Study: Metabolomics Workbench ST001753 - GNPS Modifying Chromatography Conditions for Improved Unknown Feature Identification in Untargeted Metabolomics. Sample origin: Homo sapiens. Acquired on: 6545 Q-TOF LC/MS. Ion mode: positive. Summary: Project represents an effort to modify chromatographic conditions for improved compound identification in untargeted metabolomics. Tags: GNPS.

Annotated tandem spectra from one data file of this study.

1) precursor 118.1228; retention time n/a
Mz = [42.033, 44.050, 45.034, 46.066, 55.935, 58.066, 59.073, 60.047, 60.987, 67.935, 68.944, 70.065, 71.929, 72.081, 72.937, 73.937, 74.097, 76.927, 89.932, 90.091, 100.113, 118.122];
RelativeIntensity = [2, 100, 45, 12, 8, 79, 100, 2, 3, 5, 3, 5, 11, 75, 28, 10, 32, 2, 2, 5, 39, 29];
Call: Level 3: C6H15NO | [M+H]+ | N,N-Diethylethanolamine or isomer | CCN(CC)CCO.
Fragment ions: 44.050 C2H6N+; 45.034 C2H5O+; 46.066 C2H8N+; 58.066 C3H8N+; 70.065 C4H8N+; 72.081 C4H10N+; 74.097 C4H12N+; 100.113 C6H14N+; 118.122 C6H16NO+ (precursor)

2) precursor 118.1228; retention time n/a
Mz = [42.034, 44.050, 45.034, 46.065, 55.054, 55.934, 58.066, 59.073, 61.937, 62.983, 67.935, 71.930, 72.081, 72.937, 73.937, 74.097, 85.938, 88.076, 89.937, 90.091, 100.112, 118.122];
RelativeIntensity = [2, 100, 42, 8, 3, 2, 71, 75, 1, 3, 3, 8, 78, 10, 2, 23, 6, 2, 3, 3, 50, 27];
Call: [M+H]+ of C6H15NO. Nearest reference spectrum N,N-Diethylethanolamine, CCN(CC)CCO; the fit is partial, so an isomer is as likely.
Fragment ions: 44.050 C2H6N+; 45.034 C2H5O+; 46.065 C2H8N+; 58.066 C3H8N+; 72.081 C4H10N+; 74.097 C4H12N+; 100.112 C6H14N+; 118.122 C6H16NO+ (precursor)

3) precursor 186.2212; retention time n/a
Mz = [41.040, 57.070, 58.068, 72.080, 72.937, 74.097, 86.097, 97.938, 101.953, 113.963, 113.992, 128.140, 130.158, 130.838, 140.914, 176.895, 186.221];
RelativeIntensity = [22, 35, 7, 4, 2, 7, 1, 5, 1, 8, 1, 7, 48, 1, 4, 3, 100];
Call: Ion formula C12H28N+; adduct and structure open.
Fragment ions: 41.040 C3H5+; 57.070 C4H9+; 72.080 C4H10N+; 74.097 C4H12N+; 130.158 C8H20N+; 186.221 C12H28N+ (precursor)

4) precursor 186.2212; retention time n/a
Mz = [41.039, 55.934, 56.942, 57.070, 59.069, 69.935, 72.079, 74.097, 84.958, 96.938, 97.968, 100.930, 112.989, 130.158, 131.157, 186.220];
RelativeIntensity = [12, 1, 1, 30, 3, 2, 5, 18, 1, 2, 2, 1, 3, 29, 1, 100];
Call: Ion formula C12H28N+; adduct and structure open.
Fragment ions: 41.039 C3H5+; 57.070 C4H9+; 74.097 C4H12N+; 130.158 C8H20N+; 186.220 C12H28N+ (precursor)

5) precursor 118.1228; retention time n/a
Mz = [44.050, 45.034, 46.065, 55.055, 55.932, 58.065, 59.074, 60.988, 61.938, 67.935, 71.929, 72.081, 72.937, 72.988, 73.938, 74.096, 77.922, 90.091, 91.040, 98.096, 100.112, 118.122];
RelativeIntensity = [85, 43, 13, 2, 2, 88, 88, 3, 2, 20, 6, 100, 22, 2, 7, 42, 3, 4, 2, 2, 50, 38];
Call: C6H15NO, [M+H]+: N,N-Diethylethanolamine or an isomer (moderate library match). C(CO)N(CC)CC.
Fragment ions: 44.050 C2H6N+; 45.034 C2H5O+; 46.065 C2H8N+; 58.065 C3H8N+; 72.081 C4H10N+; 74.096 C4H12N+; 100.112 C6H14N+; 118.122 C6H16NO+ (precursor)

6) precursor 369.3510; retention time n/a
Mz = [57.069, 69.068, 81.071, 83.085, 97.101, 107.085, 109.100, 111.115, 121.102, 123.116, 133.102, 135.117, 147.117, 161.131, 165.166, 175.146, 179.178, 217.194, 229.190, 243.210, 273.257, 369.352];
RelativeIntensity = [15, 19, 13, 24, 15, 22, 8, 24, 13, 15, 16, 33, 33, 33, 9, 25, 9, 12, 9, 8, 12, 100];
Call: Ion formula C27H45+; adduct and structure open. Class: Steroids and steroid derivatives.
Fragment ions: 57.069 C4H9+; 83.085 C6H11+; 97.101 C7H13+; 107.085 C8H11+; 109.100 C8H13+; 123.116 C9H15+; 135.117 C10H15+; 147.117 C11H15+; 161.131 C12H17+; 217.194 C16H25+; 243.210 C18H27+; 273.257 C20H33+; 369.352 C27H45+ (precursor)

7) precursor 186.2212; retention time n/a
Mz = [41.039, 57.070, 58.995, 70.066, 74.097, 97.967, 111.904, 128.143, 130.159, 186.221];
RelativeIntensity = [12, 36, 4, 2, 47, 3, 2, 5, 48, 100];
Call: Ion formula C12H28N+; adduct and structure open.
Fragment ions: 41.039 C3H5+; 57.070 C4H9+; 74.097 C4H12N+; 128.143 C8H18N+; 130.159 C8H20N+; 186.221 C12H28N+ (precursor)

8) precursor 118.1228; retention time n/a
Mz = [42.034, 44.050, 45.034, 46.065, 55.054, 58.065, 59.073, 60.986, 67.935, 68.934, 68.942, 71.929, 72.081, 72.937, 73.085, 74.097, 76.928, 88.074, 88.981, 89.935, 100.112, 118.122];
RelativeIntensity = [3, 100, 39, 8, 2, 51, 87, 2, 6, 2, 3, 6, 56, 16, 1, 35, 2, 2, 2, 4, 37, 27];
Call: [M+H]+ of C6H15NO. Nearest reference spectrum N,N-Diethylethanolamine, CCN(CC)CCO; the fit is partial, so an isomer is as likely.
Fragment ions: 44.050 C2H6N+; 45.034 C2H5O+; 46.065 C2H8N+; 58.065 C3H8N+; 72.081 C4H10N+; 74.097 C4H12N+; 100.112 C6H14N+; 118.122 C6H16NO+ (precursor)

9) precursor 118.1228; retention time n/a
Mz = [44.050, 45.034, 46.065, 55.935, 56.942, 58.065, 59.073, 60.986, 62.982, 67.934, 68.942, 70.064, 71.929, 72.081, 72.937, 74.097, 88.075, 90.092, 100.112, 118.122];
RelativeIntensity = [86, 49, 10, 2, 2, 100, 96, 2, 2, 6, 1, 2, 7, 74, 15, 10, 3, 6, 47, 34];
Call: Level 3: C6H15NO | [M+H]+ | N,N-Diethylethanolamine or isomer | CCN(CC)CCO.
Fragment ions: 44.050 C2H6N+; 45.034 C2H5O+; 46.065 C2H8N+; 58.065 C3H8N+; 70.064 C4H8N+; 72.081 C4H10N+; 74.097 C4H12N+; 100.112 C6H14N+; 118.122 C6H16NO+ (precursor)

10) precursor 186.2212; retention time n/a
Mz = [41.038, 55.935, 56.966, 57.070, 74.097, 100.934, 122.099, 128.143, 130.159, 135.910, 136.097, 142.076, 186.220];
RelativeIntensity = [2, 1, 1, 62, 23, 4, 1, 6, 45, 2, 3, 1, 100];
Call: Ion formula C12H28N+; adduct and structure open.
Fragment ions: 57.070 C4H9+; 74.097 C4H12N+; 128.143 C8H18N+; 130.159 C8H20N+; 186.220 C12H28N+ (precursor)

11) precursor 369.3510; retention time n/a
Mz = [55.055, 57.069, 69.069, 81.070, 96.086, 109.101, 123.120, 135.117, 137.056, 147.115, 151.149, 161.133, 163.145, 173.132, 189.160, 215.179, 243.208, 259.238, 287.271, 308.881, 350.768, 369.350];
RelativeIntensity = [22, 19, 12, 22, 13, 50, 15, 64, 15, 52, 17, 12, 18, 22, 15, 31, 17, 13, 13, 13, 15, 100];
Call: Ion formula C27H45+; adduct and structure open.
Fragment ions: 57.069 C4H9+; 69.069 C5H9+; 81.070 C6H9+; 109.101 C8H13+; 135.117 C10H15+; 147.115 C11H15+; 173.132 C13H17+; 215.179 C16H23+; 287.271 C21H35+; 369.350 C27H45+ (precursor)
Chance of each structure: CC(C)=CCCC(C)C1CCC2C3CC=C4CCCCC4(C)C3CCC12C as [M+H]+ 6%; Cholesterol, CC(C)CCCC(C)C1CCC2C3CC=C4CC(O)CCC4(C)C3CCC12C as [M+H-H2O]+ 5%; CC(CCCC1CC1)C1CCC2C3CC=C4CCCCC4(C)C3CCC12C as [M+H]+ 3%; something else 86%

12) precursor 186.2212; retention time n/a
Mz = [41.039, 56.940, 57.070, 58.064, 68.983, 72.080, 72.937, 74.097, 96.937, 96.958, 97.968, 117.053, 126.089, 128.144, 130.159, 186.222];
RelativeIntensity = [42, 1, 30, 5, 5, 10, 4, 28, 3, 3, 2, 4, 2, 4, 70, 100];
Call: Ion formula C12H28N+; adduct and structure open. Class: Organonitrogen compounds.
Fragment ions: 41.039 C3H5+; 57.070 C4H9+; 58.064 C3H8N+; 72.080 C4H10N+; 74.097 C4H12N+; 128.144 C8H18N+; 130.159 C8H20N+; 186.222 C12H28N+ (precursor)
